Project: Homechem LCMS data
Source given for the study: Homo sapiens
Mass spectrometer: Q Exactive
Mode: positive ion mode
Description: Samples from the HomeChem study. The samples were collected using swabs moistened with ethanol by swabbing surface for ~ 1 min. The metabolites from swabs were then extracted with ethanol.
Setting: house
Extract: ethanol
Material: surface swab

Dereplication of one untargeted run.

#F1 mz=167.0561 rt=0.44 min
mz[167.057]=100 [C6H7N4O2+ precursor]
mz[124.051]=22 [C5H6N3O+ (loss of HNCO)]
mz[142.061]=8
mz[110.035]=6 [C4H4N3O+ (loss of C2H3NO)]
mz[150.030]=3 [C6H4N3O2+ (loss of NH3)]
mz[121.065]=2
mz[107.085]=2
mz[139.073]=2
mz[109.065]=2
mz[125.060]=2
mz[123.044]=2
mz[96.056]=2 [C4H6N3+ (loss of C2HNO2)]
mz[107.049]=1
mz[149.096]=1
mz[93.070]=1
mz[79.054]=1
mz[128.045]=1 [C4H6N3O2+ (loss of C2HN)]
mz[125.096]=1
mz[119.019]=1
mz[149.060]=1
mz[81.070]=1
mz[149.045]=1
Call: Likely formula C6H6N4O2 ([M+H]+, ion C6H7N4O2+).

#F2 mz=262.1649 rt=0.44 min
mz[85.029]=100 [C4H5O2+ (loss of C8H19NO3)]
mz[262.165]=64 [C12H24NO5+ precursor]
mz[145.050]=17 [C6H9O4+ (loss of C6H15NO)]
mz[244.093]=6
mz[185.081]=5 [C9H13O4+ (loss of C3H11NO)]
mz[144.102]=4
mz[114.066]=3
mz[103.039]=3
mz[113.035]=3
mz[136.076]=3
mz[216.033]=2
mz[182.056]=2
mz[200.067]=2
Call: CAR 5:0;O, C12H23NO5, [M+H]+; acylcarnitine by its class-specific fragments.

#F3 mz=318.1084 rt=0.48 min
mz[109.076]=100 [C6H9N2+]
mz[318.108]=90 [C15H16N3O5+ precursor]
mz[170.092]=76 [C7H12N3O2+ (loss of C8H4O3)]
mz[124.087]=74 [C6H10N3+ (loss of C9H6O5)]
mz[149.023]=61 [C8H5O3+ (loss of C7H11N3O2)]
mz[126.103]=41
mz[272.124]=38
mz[256.108]=37 [C14H14N3O2+ (loss of CH2O3)]
mz[300.098]=33 [C15H14N3O4+ (loss of H2O)]
mz[254.092]=20 [C14H12N3O2+ (loss of CH2O2 + H2O)]
mz[153.066]=16 [C7H9N2O2+ (loss of C8H7NO3)]
mz[96.068]=14
mz[274.119]=11 [C14H16N3O3+ (loss of CO2)]
mz[85.029]=9 [C4H5O2+]
mz[114.066]=8 [C4H8N3O+]
mz[282.086]=7 [C15H12N3O3+ (loss of 2 H2O)]
mz[198.086]=7
mz[250.973]=6
mz[97.076]=6 [C5H9N2+]
mz[300.150]=6
mz[251.951]=5
mz[155.001]=5
Call: Likely formula C15H15N3O5 ([M+H]+, ion C15H16N3O5+).
